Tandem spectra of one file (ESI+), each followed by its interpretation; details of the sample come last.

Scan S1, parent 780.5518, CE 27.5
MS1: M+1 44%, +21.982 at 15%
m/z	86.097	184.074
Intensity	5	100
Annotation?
Fragment formulas: 184.074 C5H15NO4P+, 86.097 C5H12N+. Likely formula C44H78NO8P ([M+H]+, ion C44H79NO8P+). (p = 1.00). Elutes at 7.7 min.

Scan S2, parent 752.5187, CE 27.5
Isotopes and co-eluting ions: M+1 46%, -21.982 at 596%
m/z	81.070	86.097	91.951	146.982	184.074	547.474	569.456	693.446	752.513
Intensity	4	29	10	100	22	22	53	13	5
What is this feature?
Peaks explained: 693.446 C37H67NaO8P+, 146.982 C2H5NaO4P+, 86.097 C5H12N+, 81.070 C6H9+. Likely formula C40H76NO8P ([M+Na]+, ion C40H76NNaO8P+). (p = 0.95). Elutes at 7.7 min.

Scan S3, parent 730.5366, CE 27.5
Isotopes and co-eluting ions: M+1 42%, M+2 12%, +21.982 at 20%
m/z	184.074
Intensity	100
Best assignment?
Ion formula C40H77NO8P+; adduct and structure open. Class: Glycerophospholipids. (p = 1.00). Elutes at 7.7 min.

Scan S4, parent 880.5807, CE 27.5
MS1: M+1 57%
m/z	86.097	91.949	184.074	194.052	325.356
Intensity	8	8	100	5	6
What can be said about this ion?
Fragment formulas: 184.074 C5H15NO4P+, 86.097 C5H12N+. [M+H]+ of PC 44:11, C52H82NO8P (rule-based lipid annotation). Elutes at 7.8 min.

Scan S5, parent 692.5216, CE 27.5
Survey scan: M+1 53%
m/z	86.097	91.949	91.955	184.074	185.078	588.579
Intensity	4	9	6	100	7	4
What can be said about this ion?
Assigned ions: 184.074 C5H15NO4P+, 86.097 C5H12N+. [M+H]+ of PC 29:0, C37H74NO8P (rule-based lipid annotation). Elutes at 7.8 min.

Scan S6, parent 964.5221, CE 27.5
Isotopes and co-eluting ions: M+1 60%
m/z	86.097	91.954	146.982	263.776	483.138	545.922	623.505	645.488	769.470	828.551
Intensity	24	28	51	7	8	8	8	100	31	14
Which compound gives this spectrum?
Unassigned. Elutes at 7.8 min.

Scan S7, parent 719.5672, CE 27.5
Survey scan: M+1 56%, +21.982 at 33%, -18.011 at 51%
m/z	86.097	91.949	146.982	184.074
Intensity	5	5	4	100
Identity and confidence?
Likely formula C39H79N2O7P ([M+H]+, ion C39H80N2O7P+). (p = 0.90). Elutes at 7.8 min.

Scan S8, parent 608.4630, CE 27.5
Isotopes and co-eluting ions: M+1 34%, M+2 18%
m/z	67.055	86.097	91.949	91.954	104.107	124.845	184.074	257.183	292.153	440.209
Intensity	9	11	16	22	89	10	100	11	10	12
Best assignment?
Fragment formulas: 184.074 C5H15NO4P+, 104.107 C5H14NO+, 86.097 C5H12N+, 67.055 C5H7+. [M+H]+ of LPC 24:0, C32H66NO7P (rule-based lipid annotation). Elutes at 7.8 min.

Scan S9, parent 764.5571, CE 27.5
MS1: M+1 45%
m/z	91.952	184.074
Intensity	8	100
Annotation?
[M+H]+ of PC O-36:6, C44H78NO7P (rule-based lipid annotation). Sum composition; the individual chains are not resolved. Elutes at 7.9 min.

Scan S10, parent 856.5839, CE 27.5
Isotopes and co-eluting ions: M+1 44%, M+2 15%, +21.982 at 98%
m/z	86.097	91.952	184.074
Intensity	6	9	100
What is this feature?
Assigned ions: 184.074 C5H15NO4P+, 86.097 C5H12N+. phosphatidylcholine; PC 42:9; C50H82NO8P; [M+H]+. Elutes at 7.9 min.

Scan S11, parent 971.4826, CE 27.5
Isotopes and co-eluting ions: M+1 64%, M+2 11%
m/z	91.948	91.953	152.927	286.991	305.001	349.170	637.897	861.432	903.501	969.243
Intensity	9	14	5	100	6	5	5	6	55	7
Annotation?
Not annotated. Elutes at 7.9 min.

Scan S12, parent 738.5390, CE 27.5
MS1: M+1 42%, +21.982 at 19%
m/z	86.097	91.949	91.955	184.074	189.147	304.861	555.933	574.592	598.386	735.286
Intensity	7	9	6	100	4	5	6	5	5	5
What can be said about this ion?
Fragments: 598.386 C32H57NO7P+, 574.592 C39H76NO+, 184.074 C5H15NO4P+, 86.097 C5H12N+. Level 3: PC O-34:5 | C42H76NO7P | [M+H]+. Sum composition; the individual chains are not resolved. Elutes at 7.9 min.

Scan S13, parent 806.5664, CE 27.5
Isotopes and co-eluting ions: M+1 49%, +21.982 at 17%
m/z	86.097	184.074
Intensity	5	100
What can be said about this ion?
Peaks explained: 184.074 C5H15NO4P+, 86.097 C5H12N+. [M+H]+ of PC 38:6, C46H80NO8P. (p = 0.96). Elutes at 8.0 min.

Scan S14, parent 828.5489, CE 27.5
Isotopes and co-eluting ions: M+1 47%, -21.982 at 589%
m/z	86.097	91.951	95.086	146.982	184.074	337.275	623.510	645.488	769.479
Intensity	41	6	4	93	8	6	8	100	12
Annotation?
Likely formula C46H80NO8P ([M+Na]+, ion C46H80NNaO8P+). Class: Glycerophospholipids. (p = 0.96). Elutes at 8.0 min.

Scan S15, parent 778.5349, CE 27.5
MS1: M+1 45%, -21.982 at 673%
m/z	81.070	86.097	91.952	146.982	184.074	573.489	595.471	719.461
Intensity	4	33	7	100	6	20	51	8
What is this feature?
Fragments: 719.461 C39H69NaO8P+, 146.982 C2H5NaO4P+, 86.097 C5H12N+, 81.070 C6H9+. Likely formula C42H78NO8P ([M+Na]+, ion C42H78NNaO8P+). Class: Glycerophospholipids. (p = 0.93). Elutes at 8.0 min.

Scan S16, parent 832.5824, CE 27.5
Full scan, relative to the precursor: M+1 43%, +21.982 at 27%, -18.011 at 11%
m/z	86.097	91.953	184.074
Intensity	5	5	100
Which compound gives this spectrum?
Fragments: 184.074 C5H15NO4P+, 86.097 C5H12N+. Level 3: PC 40:7 | C48H82NO8P | [M+H]+. Elutes at 8.0 min.

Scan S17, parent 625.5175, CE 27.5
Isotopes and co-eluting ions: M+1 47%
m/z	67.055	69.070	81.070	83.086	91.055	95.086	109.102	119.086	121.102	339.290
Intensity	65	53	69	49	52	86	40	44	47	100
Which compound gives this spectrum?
Fragments: 339.290 C21H39O3+, 95.086 C7H11+, 91.055 C7H7+, 81.070 C6H9+, 69.070 C5H9+, 67.055 C5H7+. Likely formula C41H70O5 ([M+H-H2O]+, ion C41H69O4+). Class: Glycerolipids. (p = 0.91). Elutes at 8.0 min.

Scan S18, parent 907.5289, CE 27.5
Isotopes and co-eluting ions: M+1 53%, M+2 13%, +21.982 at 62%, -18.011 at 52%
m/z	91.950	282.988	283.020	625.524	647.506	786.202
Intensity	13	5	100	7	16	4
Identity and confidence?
Fragment formulas: 625.524 C41H69O4+, 283.020 C6H13NaO9P+. Likely formula C47H81O13P ([M+Na]+, ion C47H81NaO13P+). Class: Glycerophospholipids. (p = 0.95). Elutes at 8.1 min.

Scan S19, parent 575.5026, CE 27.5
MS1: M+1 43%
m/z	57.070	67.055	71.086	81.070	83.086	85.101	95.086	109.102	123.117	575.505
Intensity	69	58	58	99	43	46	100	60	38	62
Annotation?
Fragment formulas: 109.102 C8H13+, 95.086 C7H11+, 81.070 C6H9+, 57.070 C4H9+. Likely formula C37H68O5 ([M+H-H2O]+, ion C37H67O4+). Class: Glycerolipids. (p = 0.95). Elutes at 8.1 min.

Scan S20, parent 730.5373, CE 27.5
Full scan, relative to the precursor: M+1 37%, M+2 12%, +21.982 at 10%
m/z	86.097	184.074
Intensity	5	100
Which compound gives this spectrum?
Fragments: 184.074 C5H15NO4P+, 86.097 C5H12N+. [M+H]+ of PC 32:2, C40H76NO8P (rule-based lipid annotation). Elutes at 8.1 min.

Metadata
Mass spectrometer: Thermo Q Exactive Orbitrap
Run type: pooled QC
Run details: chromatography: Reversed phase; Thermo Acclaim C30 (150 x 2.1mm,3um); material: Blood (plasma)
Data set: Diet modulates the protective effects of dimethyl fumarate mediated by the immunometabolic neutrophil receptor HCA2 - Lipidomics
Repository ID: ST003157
